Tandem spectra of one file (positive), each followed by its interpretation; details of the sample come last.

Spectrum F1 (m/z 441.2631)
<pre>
[67.054,19.2] (C5H7+)
[85.065,78.3] (C5H9O+)
[95.049,12.9] (C6H7O+)
[95.085,13.5] (C7H11+)
[113.060,41.2] (C6H9O2+)
[121.101,13.7]
[123.080,18.4] (C8H11O+)
[143.084,12.0] (C11H11+)
[173.096,12.6] (C12H13O+)
[253.158,13.7] (C18H21O+ (loss of C9H16O4))
[281.153,43.1] (C19H21O2+ (loss of C8H16O3))
[299.164,43.8] (C19H23O3+ (loss of C8H14O2))
[309.184,19.2] (C21H25O2+ (loss of C6H12O3))
[311.200,18.6] (C21H27O2+ (loss of C6H10O3))
[327.195,17.6] (C21H27O3+ (loss of C6H10O2))
[405.241,52.2] (C27H33O3+ (loss of 2 H2O))
[423.251,65.8] (C27H35O4+ (loss of H2O))
[441.262,100.0] (C27H37O5+ (precursor))
</pre>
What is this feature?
Composition C27H37O5+; not identified further. Confidence 1.00. Retention time: 4.2 min.

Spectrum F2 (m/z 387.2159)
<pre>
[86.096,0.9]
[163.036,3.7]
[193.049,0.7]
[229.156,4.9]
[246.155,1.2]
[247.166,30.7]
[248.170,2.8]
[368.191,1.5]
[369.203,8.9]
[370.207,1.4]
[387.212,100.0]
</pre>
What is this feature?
No annotation. Retention time: 4.0 min.

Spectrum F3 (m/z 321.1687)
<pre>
[95.049,25.5] (C6H7O+)
[121.101,36.7]
[123.044,57.7] (C7H7O2+ (loss of C11H18O3))
[141.054,30.9] (C7H9O3+ (loss of C11H16O2))
[145.101,33.3] (C11H13+ (loss of C7H12O5))
[161.096,30.7] (C11H13O+ (loss of C7H12O4))
[163.111,99.9] (C11H15O+ (loss of C7H10O4))
[175.111,19.0] (C12H15O+ (loss of C6H10O4))
[181.122,56.4] (C11H17O2+ (loss of C7H8O3))
[225.127,19.5] (C16H17O+ (loss of C2H8O4))
[231.065,24.6]
[239.142,26.8] (C17H19O+ (loss of CH6O4))
[243.138,19.5] (C16H19O2+ (loss of C2H6O3))
[257.153,35.4] (C17H21O2+ (loss of CH2O2 + H2O))
[267.137,61.7] (C18H19O2+ (loss of 3 H2O))
[285.148,76.6] (C18H21O3+ (loss of 2 H2O))
[303.158,85.5] (C18H23O4+ (loss of H2O))
[321.169,100.0] (C18H25O5+ (precursor))
</pre>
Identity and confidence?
C18H25O5+; most likely C18H24O5 as [M+H]+. No structure assigned. Confidence 0.97. Retention time: 4.0 min.
Chance of each structure for C18H24O5 [M+H]+: CC12CCC3C(CCC4(O)C(O)C(=O)C=CC34O)C1CCC2=O (4%) | Tricycloalternarene L, CC(CCC(=O)O)C1=CCC2(C)OC3=C(CC12)C(=O)CCC3O (3%) | Tricycloalternarene a, CC(CCC(=O)O)C1=CCC2(C)OC3=C(CC12)C(=O)C(O)CC3 (3%) | none of these (90%)

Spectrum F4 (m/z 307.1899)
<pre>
[79.054,9.4] (C6H7+)
[81.070,11.9] (C6H9+)
[85.065,19.6] (C5H9O+)
[91.054,7.4] (C7H7+)
[93.070,14.1] (C7H9+)
[95.085,8.4] (C7H11+)
[97.065,10.5] (C6H9O+)
[109.065,66.2] (C7H9O+ (loss of C11H18O3))
[119.085,16.4] (C9H11+ (loss of C9H16O4))
[121.065,14.1] (C8H9O+ (loss of C10H18O3))
[133.101,12.8] (C10H13+ (loss of C8H14O4))
[137.060,100.0] (C8H9O2+ (loss of C10H18O2))
[137.096,11.3] (C9H13O+ (loss of C9H14O3))
[143.085,7.7] (C11H11+ (loss of C7H16O4))
[161.096,35.0] (C11H13O+ (loss of C7H14O3))
[271.169,9.3] (C18H23O2+ (loss of 2 H2O))
[289.179,15.1] (C18H25O3+ (loss of H2O))
[307.190,47.9] (C18H27O4+ (precursor))
</pre>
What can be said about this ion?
Composition C18H27O4+; not identified further. Confidence 0.99. Retention time: 4.2 min.

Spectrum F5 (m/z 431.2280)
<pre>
[58.065,100.0] (C3H8N+)
[86.096,9.1] (C5H12N+)
[115.086,5.6] (C5H11N2O+)
[148.075,9.6] (C9H10NO+)
[171.149,24.4] (C9H19N2O+)
[199.144,16.7] (C10H19N2O2+)
[205.097,14.5] (C11H13N2O2+)
[210.160,4.8] (C11H20N3O+)
[214.107,6.2]
[233.092,14.7] (C12H13N2O3+ (loss of C10H18N2O2))
[238.155,13.3] (C12H20N3O2+ (loss of C10H11NO3))
[272.175,16.9] (C16H22N3O+ (loss of C6H9NO4))
[300.170,7.3] (C17H22N3O2+ (loss of C5H9NO3))
[318.144,16.1] (C16H20N3O4+ (loss of C6H11NO))
[328.165,50.9] (C18H22N3O3+ (loss of C4H9NO2))
[329.168,6.8]
[346.175,12.8] (C18H24N3O4+ (loss of C4H7NO))
[374.207,9.3] (C20H28N3O4+ (loss of C2H3NO))
</pre>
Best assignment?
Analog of Tentoxin (CC(C)CC1NC(=O)C(C)N(C)C(=O)CNC(=O)C(=Cc2ccccc2)N(C)C1=O); mass difference +15.9949, +O. So [M+H]+ of C22H30N4O5. The link is tentative. Retention time: 4.0 min.

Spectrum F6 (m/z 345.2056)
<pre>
[95.049,20.5] (C6H7O+)
[105.070,14.9] (C8H9+)
[109.101,19.0] (C8H13+)
[119.085,17.1] (C9H11+)
[123.044,23.4] (C7H7O2+)
[141.054,22.3] (C7H9O3+)
[145.101,61.8] (C11H13+)
[147.117,42.9] (C11H15+ (loss of C10H14O4))
[154.050,16.6]
[157.101,15.9] (C12H13+ (loss of C9H16O4))
[159.116,43.8] (C12H15+ (loss of C9H14O4))
[187.148,59.8] (C14H19+ (loss of C7H10O4))
[201.163,100.0] (C15H21+ (loss of C6H8O4))
[229.158,22.1] (C16H21O+ (loss of C5H8O3))
[287.163,14.7] (C18H23O3+ (loss of C3H6O))
[309.183,18.0]
[327.194,43.1] (C21H27O3+ (loss of H2O))
[345.205,89.2] (C21H29O4+ (precursor))
</pre>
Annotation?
Composition C21H29O4+; not identified further. Confidence 1.00. Retention time: 4.0 min.

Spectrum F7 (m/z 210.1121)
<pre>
[112.039,18.2] (C5H6NO2+ (loss of C6H10O))
[150.055,4.7] (C8H8NO2+ (loss of C3H8O))
[150.091,2.3]
[151.039,4.7] (C8H7O3+ (loss of C3H9N))
[151.112,2.9]
[154.050,100.0] (C7H8NO3+ (loss of C4H8))
[155.053,4.0]
[164.106,2.3]
[167.070,2.7]
[168.065,10.9] (C8H10NO3+ (loss of C3H6))
[210.112,7.3] (C11H16NO3+ (precursor))
</pre>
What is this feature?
Composition C11H16NO3+; not identified further. Confidence 1.00. Retention time: 4.1 min.

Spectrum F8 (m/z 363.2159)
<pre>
[95.049,38.7] (C6H7O+)
[107.085,41.9] (C8H11+)
[109.101,39.1] (C8H13+)
[119.085,40.3] (C9H11+)
[121.101,38.7]
[123.044,80.0] (C7H7O2+)
[133.101,38.3] (C10H13+)
[141.054,49.5] (C7H9O3+)
[145.101,91.8] (C11H13+)
[147.117,84.8] (C11H15+)
[159.117,72.1] (C12H15+)
[179.070,34.1] (C10H11O3+ (loss of C11H20O2))
[187.148,89.1] (C14H19+ (loss of C7H12O5))
[197.080,93.8] (C10H13O4+ (loss of C11H18O))
[201.163,100.0] (C15H21+ (loss of C6H10O5))
[327.195,63.2] (C21H27O3+ (loss of 2 H2O))
[345.205,91.0] (C21H29O4+ (loss of H2O))
[363.216,39.7] (C21H31O5+ (precursor))
</pre>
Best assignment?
Composition C21H31O5+; not identified further. Confidence 1.00. Retention time: 4.0 min.

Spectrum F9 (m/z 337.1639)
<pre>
[87.044,66.1] (C4H7O2+)
[99.044,25.2] (C5H7O2+)
[115.039,31.4] (C5H7O3+)
[119.085,49.5] (C9H11+)
[133.101,44.8] (C10H13+)
[140.032,26.4]
[161.096,100.0] (C11H13O+ (loss of C7H12O5))
[175.111,25.9] (C12H15O+ (loss of C6H10O5))
[177.127,71.4] (C12H17O+ (loss of C6H8O5))
[179.106,84.7] (C11H15O2+ (loss of C7H10O4))
[225.084,37.2]
[240.966,71.0]
[255.137,37.7] (C17H19O2+ (loss of CH6O4))
[259.132,27.7] (C16H19O3+ (loss of C2H6O3))
[273.148,31.4] (C17H21O3+ (loss of CH2O2 + H2O))
[291.158,25.4] (C17H23O4+ (loss of CH2O2))
[301.143,39.9] (C18H21O4+ (loss of 2 H2O))
[319.153,82.1] (C18H23O5+ (loss of H2O))
</pre>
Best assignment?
Composition C18H25O6+; not identified further. Confidence 0.99. Retention time: 4.3 min.

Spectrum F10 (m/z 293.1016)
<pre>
[69.033,4.8] (C4H5O+)
[95.085,4.0]
[109.101,3.6]
[145.101,3.1]
[191.106,3.1] (C12H15O2+ (loss of C3H2O4))
[201.091,7.6] (C13H13O2+ (loss of C2H4O4))
[203.106,4.2] (C13H15O2+ (loss of C2H2O4))
[211.075,3.6] (C14H11O2+ (loss of CH6O4))
[213.091,4.7] (C14H13O2+ (loss of CH4O4))
[229.085,26.8] (C14H13O3+ (loss of CH2O2 + H2O))
[231.101,6.3] (C14H15O3+ (loss of CH2O3))
[239.070,6.0] (C15H11O3+ (loss of 3 H2O))
[247.096,4.5]
[257.080,100.0] (C15H13O4+ (loss of 2 H2O))
[258.084,8.1]
[275.091,31.0] (C15H15O5+ (loss of H2O))
[275.200,7.0]
[293.101,7.2] (C15H17O6+ (precursor))
</pre>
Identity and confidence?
Tentative: Altenuene (C15H16O6, [M+H]+), OC1C=C2c3cc(OC)cc(O)c3C(=O)OC2(C)CC1O, or a close isomer. Compound class: Benzopyrans. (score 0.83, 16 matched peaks). Retention time: 4.0 min.

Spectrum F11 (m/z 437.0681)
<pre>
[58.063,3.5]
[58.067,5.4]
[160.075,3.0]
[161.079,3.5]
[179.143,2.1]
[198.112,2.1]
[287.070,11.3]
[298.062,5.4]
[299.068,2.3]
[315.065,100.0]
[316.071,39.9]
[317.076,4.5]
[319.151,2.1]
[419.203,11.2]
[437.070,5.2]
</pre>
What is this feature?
Unassigned. Retention time: 4.1 min.

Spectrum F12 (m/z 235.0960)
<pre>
[95.085,4.7] (C7H11+ (loss of C6H4O4))
[107.085,4.2] (C8H11+ (loss of C5H4O4))
[119.085,4.1] (C9H11+ (loss of C4H4O4))
[120.081,4.8]
[133.101,3.6] (C10H13+ (loss of C3H2O4))
[135.116,4.3] (C10H15+ (loss of C3O4))
[161.096,9.4] (C11H13O+ (loss of C2H2O3))
[174.067,5.2]
[175.075,18.3] (C11H11O2+ (loss of C2H4O2))
[175.111,4.0]
[175.148,3.8]
[185.060,7.0] (C12H9O2+ (loss of CH6O2))
[189.091,21.3] (C12H13O2+ (loss of CH2O2))
[191.070,51.4] (C11H11O3+ (loss of C2H4O))
[193.049,4.5] (C10H9O4+ (loss of C3H6))
[217.085,53.9] (C13H13O3+ (loss of H2O))
[217.122,5.0]
[235.096,100.0] (C13H15O4+ (precursor))
</pre>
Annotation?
C13H15O4+; most likely C13H14O4 as [M+H]+. No structure assigned. Confidence 0.82. Retention time: 4.2 min.

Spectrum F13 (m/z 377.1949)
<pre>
[87.044,58.8] (C4H7O2+)
[95.085,29.0] (C7H11+)
[115.039,26.1] (C5H7O3+)
[119.085,35.5] (C9H11+)
[145.101,79.7] (C11H13+)
[163.072,25.2]
[173.132,100.0] (C13H17+)
[177.088,57.8]
[201.127,50.8] (C14H17O+ (loss of C7H12O5))
[207.099,51.4]
[217.122,24.7] (C14H17O2+ (loss of C7H12O4))
[219.137,36.8] (C14H19O2+ (loss of C7H10O4))
[245.117,26.2] (C15H17O3+ (loss of C6H12O3))
[295.168,43.8] (C20H23O2+ (loss of CH6O4))
[313.179,57.8] (C20H25O3+ (loss of CH2O2 + H2O))
[323.163,53.1] (C21H23O3+ (loss of 3 H2O))
[341.174,55.7] (C21H25O4+ (loss of 2 H2O))
[359.184,22.4] (C21H27O5+ (loss of H2O))
</pre>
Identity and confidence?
Composition C21H29O6+; not identified further. Confidence 1.00. Retention time: 4.3 min.

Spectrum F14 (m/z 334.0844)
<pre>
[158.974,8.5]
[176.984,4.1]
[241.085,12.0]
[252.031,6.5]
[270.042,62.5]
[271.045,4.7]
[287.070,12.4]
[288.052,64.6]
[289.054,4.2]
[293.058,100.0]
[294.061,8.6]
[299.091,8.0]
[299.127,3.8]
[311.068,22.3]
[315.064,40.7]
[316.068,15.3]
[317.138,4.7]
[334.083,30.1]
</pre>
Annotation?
Unknown. Retention time: 4.0 min.

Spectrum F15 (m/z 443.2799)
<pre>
[85.065,22.6] (C5H9O+)
[95.085,16.1] (C7H11+)
[109.065,14.4] (C7H9O+)
[113.059,14.1] (C6H9O2+)
[121.065,13.0] (C8H9O+)
[123.080,21.1] (C8H11O+)
[145.101,13.1] (C11H13+)
[265.159,14.4] (C19H21O+ (loss of C8H18O4))
[283.169,17.2] (C19H23O2+ (loss of C8H16O3))
[311.200,18.8] (C21H27O2+ (loss of C6H12O3))
[363.180,11.6]
[389.246,16.9] (C27H33O2+ (loss of 3 H2O))
[406.243,11.5]
[407.257,41.7] (C27H35O3+ (loss of 2 H2O))
[424.255,39.0]
[425.267,100.0] (C27H37O4+ (loss of H2O))
[426.270,15.7]
[443.279,75.3] (C27H39O5+ (precursor))
</pre>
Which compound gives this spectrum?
Composition C27H39O5+; not identified further. Confidence 1.00. Retention time: 4.0 min.

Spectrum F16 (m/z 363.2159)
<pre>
[81.070,35.6] (C6H9+)
[83.049,25.1] (C5H7O+)
[87.044,25.1] (C4H7O2+)
[95.085,27.3] (C7H11+)
[107.085,30.6] (C8H11+)
[109.101,55.9] (C8H13+)
[119.085,42.0] (C9H11+)
[123.044,28.4] (C7H7O2+)
[145.101,77.1] (C11H13+)
[147.117,39.9] (C11H15+)
[157.101,26.8] (C12H13+)
[159.117,40.4] (C12H15+)
[187.148,100.0] (C14H19+ (loss of C7H12O5))
[309.184,35.0] (C21H25O2+ (loss of 3 H2O))
[327.195,72.5] (C21H27O3+ (loss of 2 H2O))
[345.061,39.6]
[345.205,79.7] (C21H29O4+ (loss of H2O))
[363.217,48.8] (C21H31O5+ (precursor))
</pre>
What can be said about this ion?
Composition C21H31O5+; not identified further. Confidence 1.00. Retention time: 4.4 min.

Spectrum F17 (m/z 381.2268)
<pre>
[81.070,26.9] (C6H9+)
[95.049,26.7] (C6H7O+)
[95.085,26.7] (C7H11+)
[107.085,28.5] (C8H11+)
[109.101,41.9] (C8H13+)
[119.085,30.2] (C9H11+)
[123.044,41.9] (C7H7O2+)
[133.101,27.3] (C10H13+)
[141.054,30.2] (C7H9O3+)
[145.101,33.5] (C11H13+)
[147.117,33.0] (C11H15+)
[159.117,26.1] (C12H15+)
[179.070,31.7] (C10H11O3+)
[187.148,28.6] (C14H19+ (loss of C7H14O6))
[197.081,100.0] (C10H13O4+ (loss of C11H20O2))
[327.195,39.7] (C21H27O3+ (loss of 3 H2O))
[345.205,54.2] (C21H29O4+ (loss of 2 H2O))
[363.216,42.1] (C21H31O5+ (loss of H2O))
</pre>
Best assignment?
Composition C21H33O6+; not identified further. Confidence 0.99. Retention time: 4.2 min.

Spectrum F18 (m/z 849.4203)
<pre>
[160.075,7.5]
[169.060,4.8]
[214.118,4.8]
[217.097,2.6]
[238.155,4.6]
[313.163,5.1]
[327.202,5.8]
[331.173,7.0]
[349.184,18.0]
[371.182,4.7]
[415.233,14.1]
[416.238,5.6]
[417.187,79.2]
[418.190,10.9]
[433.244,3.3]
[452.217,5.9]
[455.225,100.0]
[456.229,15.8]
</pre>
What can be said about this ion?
Not annotated. Retention time: 4.1 min.

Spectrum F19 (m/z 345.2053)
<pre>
[81.070,23.5] (C6H9+)
[95.049,33.8] (C6H7O+)
[107.085,27.2] (C8H11+)
[109.101,43.6] (C8H13+)
[119.085,21.7] (C9H11+)
[123.044,37.3] (C7H7O2+)
[141.054,28.3] (C7H9O3+)
[145.101,66.1] (C11H13+)
[147.117,38.0] (C11H15+ (loss of C10H14O4))
[159.117,40.6] (C12H15+ (loss of C9H14O4))
[163.073,22.7]
[177.088,36.4]
[187.148,66.2] (C14H19+ (loss of C7H10O4))
[201.163,59.9] (C15H21+ (loss of C6H8O4))
[221.116,22.7] (C13H17O3+ (loss of C8H12O))
[309.183,34.4] (C21H25O2+ (loss of 2 H2O))
[327.195,70.7] (C21H27O3+ (loss of H2O))
[345.204,100.0] (C21H29O4+ (precursor))
</pre>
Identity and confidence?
Composition C21H29O4+; not identified further. Confidence 1.00. Retention time: 4.3 min.

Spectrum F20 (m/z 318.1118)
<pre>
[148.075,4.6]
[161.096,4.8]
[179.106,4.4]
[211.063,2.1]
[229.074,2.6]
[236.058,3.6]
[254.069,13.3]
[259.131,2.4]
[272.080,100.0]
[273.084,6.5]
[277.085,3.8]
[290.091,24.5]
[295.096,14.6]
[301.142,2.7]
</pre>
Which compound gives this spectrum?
No confident match or formula. Retention time: 3.9 min.

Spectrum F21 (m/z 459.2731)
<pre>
[85.065,7.2] (C5H9O+)
[109.065,5.1] (C7H9O+)
[121.065,7.1] (C8H9O+)
[123.080,8.6] (C8H11O+)
[173.096,6.5] (C12H13O+)
[175.111,5.0] (C12H15O+)
[217.122,5.2] (C14H17O2+)
[233.153,6.6] (C15H21O2+)
[309.184,7.0] (C21H25O2+ (loss of C6H14O4))
[327.195,39.0] (C21H27O3+ (loss of C6H12O3))
[328.198,5.0]
[373.200,5.3] (C22H29O5+ (loss of C5H10O))
[405.242,24.7] (C27H33O3+ (loss of 3 H2O))
[423.252,100.0] (C27H35O4+ (loss of 2 H2O))
[424.255,17.8]
[441.262,65.2] (C27H37O5+ (loss of H2O))
[442.266,11.3]
[459.273,37.5] (C27H39O6+ (precursor))
</pre>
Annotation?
Composition C27H39O6+; not identified further. Likely class: Steroids and steroid derivatives. Confidence 0.99. Retention time: 4.0 min.

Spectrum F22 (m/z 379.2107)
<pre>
[58.065,22.7]
[95.049,31.1] (C6H7O+)
[95.085,26.8] (C7H11+)
[119.085,22.4] (C9H11+)
[123.044,79.3] (C7H7O2+)
[145.101,25.1] (C11H13+)
[180.102,24.3]
[197.080,31.8] (C10H13O4+ (loss of C11H18O2))
[201.091,27.6] (C13H13O2+ (loss of C8H18O4))
[203.143,36.5] (C14H19O+ (loss of C7H12O5))
[221.153,23.6] (C14H21O2+ (loss of C7H10O4))
[279.174,21.0] (C20H23O+ (loss of CH8O5))
[297.184,36.1] (C20H25O2+ (loss of CH6O4))
[307.169,24.0] (C21H23O2+ (loss of H8O4))
[315.195,21.4] (C20H27O3+ (loss of CH2O2 + H2O))
[325.179,61.6] (C21H25O3+ (loss of 3 H2O))
[343.189,100.0] (C21H27O4+ (loss of 2 H2O))
[361.200,47.3] (C21H29O5+ (loss of H2O))
</pre>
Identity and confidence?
Composition C21H31O6+; not identified further. Confidence 1.00. Retention time: 4.3 min.

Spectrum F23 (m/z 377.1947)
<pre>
[93.070,33.4] (C7H9+)
[95.049,32.5] (C6H7O+)
[95.085,75.7] (C7H11+)
[107.085,46.8] (C8H11+)
[123.044,67.2] (C7H7O2+)
[133.101,44.7] (C10H13+)
[141.054,37.3] (C7H9O3+)
[145.101,32.3] (C11H13+)
[161.059,83.3] (C10H9O2+)
[161.132,29.7] (C12H17+)
[177.090,39.2] (C11H13O2+)
[179.070,100.0] (C10H11O3+ (loss of C11H18O3))
[295.169,34.9] (C20H23O2+ (loss of CH6O4))
[313.179,58.5] (C20H25O3+ (loss of CH2O2 + H2O))
[323.163,35.5] (C21H23O3+ (loss of 3 H2O))
[341.174,72.3] (C21H25O4+ (loss of 2 H2O))
[359.185,80.4] (C21H27O5+ (loss of H2O))
[377.195,40.3] (C21H29O6+ (precursor))
</pre>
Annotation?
Composition C21H29O6+; not identified further. Confidence 1.00. Retention time: 4.1 min.

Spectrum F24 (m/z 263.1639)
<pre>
[67.054,8.3] (C5H7+ (loss of C11H16O3))
[81.070,9.8] (C6H9+ (loss of C10H14O3))
[95.049,17.5] (C6H7O+ (loss of C10H16O2))
[99.044,6.5] (C5H7O2+ (loss of C11H16O))
[105.070,9.6] (C8H9+ (loss of C8H14O3))
[107.085,8.3] (C8H11+ (loss of C8H12O3))
[109.101,44.1] (C8H13+ (loss of C8H10O3))
[125.059,7.1] (C7H9O2+ (loss of C9H14O))
[133.101,10.2] (C10H13+ (loss of C6H10O3))
[147.117,25.7] (C11H15+ (loss of C5H8O3))
[151.075,30.5] (C9H11O2+ (loss of C7H12O))
[173.096,6.8] (C12H13O+ (loss of C4H10O2))
[175.111,12.0] (C12H15O+ (loss of C4H8O2))
[177.091,6.4] (C11H13O2+ (loss of C5H10O))
[195.101,11.9] (C11H15O3+ (loss of C5H8))
[203.106,16.3] (C13H15O2+ (loss of C3H8O))
[245.153,28.3] (C16H21O2+ (loss of H2O))
[263.164,100.0] (C16H23O3+ (precursor))
</pre>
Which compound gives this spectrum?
Composition C16H23O3+; not identified further. Confidence 1.00. Retention time: 4.1 min.

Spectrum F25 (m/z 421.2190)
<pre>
[125.021,0.7]
[273.145,0.7]
[289.142,0.6]
[289.177,1.5] (C16H26NaO3+ (loss of C5H8O4))
[303.156,0.8]
[319.187,5.7] (C17H28NaO4+ (loss of C4H6O3))
[320.191,0.8]
[357.166,0.8]
[359.219,0.6]
[375.216,0.8]
[385.160,1.4]
[385.199,2.2]
[402.197,0.7]
[403.169,6.6]
[403.209,24.3] (C21H32NaO6+ (loss of H2O))
[404.172,1.1]
[404.212,3.7]
[421.221,100.0] (C21H34NaO7+ (precursor))
</pre>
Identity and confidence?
C21H34NaO7+; most likely C21H34O7 as [M+Na]+. No structure assigned. Confidence 0.94. Retention time: 4.1 min.

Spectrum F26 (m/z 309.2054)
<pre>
[71.049,38.5] (C4H7O+)
[79.054,15.2] (C6H7+)
[81.070,29.5] (C6H9+)
[93.070,25.4] (C7H9+)
[95.085,43.9] (C7H11+)
[107.085,23.7] (C8H11+)
[109.065,81.4] (C7H9O+)
[119.085,14.1] (C9H11+ (loss of C9H18O4))
[121.101,25.5]
[123.080,15.0] (C8H11O+ (loss of C10H18O3))
[135.117,36.5] (C10H15+ (loss of C8H14O4))
[137.060,100.0] (C8H9O2+ (loss of C10H20O2))
[147.080,15.8] (C10H11O+ (loss of C8H18O3))
[163.111,13.5] (C11H15O+ (loss of C7H14O3))
[165.091,14.6] (C10H13O2+ (loss of C8H16O2))
[273.185,39.3] (C18H25O2+ (loss of 2 H2O))
[291.195,43.0] (C18H27O3+ (loss of H2O))
[309.209,27.5] (C18H29O4+ (precursor))
</pre>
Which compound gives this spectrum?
Composition C18H29O4+; not identified further. Confidence 0.99. Retention time: 4.2 min.

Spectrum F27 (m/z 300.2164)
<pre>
[69.068,26.9]
[81.068,40.2]
[95.084,21.0]
[99.079,67.6]
[109.099,46.4]
[139.075,48.1] (C8H11O2+ (loss of C8H19NO2))
[145.101,22.5] (C11H13+ (loss of C5H17NO4))
[155.070,21.7] (C8H11O3+ (loss of C8H19NO))
[159.116,22.5] (C12H15+ (loss of C4H15NO4))
[163.039,43.7]
[163.072,48.3]
[177.089,61.4]
[187.148,44.4] (C14H19+ (loss of C2H11NO4))
[201.163,22.0] (C15H21+ (loss of CH9NO4))
[207.099,30.1]
[247.169,100.0] (C16H23O2+ (loss of 2 H2O + NH3))
[265.179,67.2] (C16H25O3+ (loss of H2O + NH3))
[283.190,34.8] (C16H27O4+ (loss of NH3))
</pre>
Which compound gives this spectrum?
C16H30NO4+; most likely C16H26O4 as [M+NH4]+. No structure assigned. Confidence 0.98. Retention time: 4.3 min.

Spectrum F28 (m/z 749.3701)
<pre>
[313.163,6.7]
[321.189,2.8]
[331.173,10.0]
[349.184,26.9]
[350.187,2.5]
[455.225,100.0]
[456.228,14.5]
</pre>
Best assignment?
No annotation. Retention time: 4.2 min.

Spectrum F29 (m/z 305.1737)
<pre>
[95.049,15.6] (C6H7O+)
[95.085,7.0] (C7H11+)
[105.070,13.2] (C8H9+)
[109.065,6.9] (C7H9O+ (loss of C11H16O3))
[113.060,100.0] (C6H9O2+ (loss of C12H16O2))
[114.063,12.0]
[123.044,15.2] (C7H7O2+ (loss of C11H18O2))
[137.059,9.3] (C8H9O2+ (loss of C10H16O2))
[141.054,15.0] (C7H9O3+ (loss of C11H16O))
[145.101,18.6] (C11H13+ (loss of C7H12O4))
[147.117,43.2] (C11H15+ (loss of C7H10O4))
[159.117,7.4] (C12H15+ (loss of C6H10O4))
[161.096,7.0] (C11H13O+ (loss of C7H12O3))
[163.111,6.9] (C11H15O+ (loss of C7H10O3))
[251.143,9.1] (C18H19O+ (loss of 3 H2O))
[269.153,13.4] (C18H21O2+ (loss of 2 H2O))
[287.164,32.4] (C18H23O3+ (loss of H2O))
[305.173,87.6] (C18H25O4+ (precursor))
</pre>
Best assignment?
Composition C18H25O4+; not identified further. Confidence 1.00. Retention time: 4.0 min.

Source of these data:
Organism: Alternaria
Acquired on: Q Exactive
Sample: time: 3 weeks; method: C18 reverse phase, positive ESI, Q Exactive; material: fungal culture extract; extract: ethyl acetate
Study: Chemical and Genetic Fungal Diversity
MassIVE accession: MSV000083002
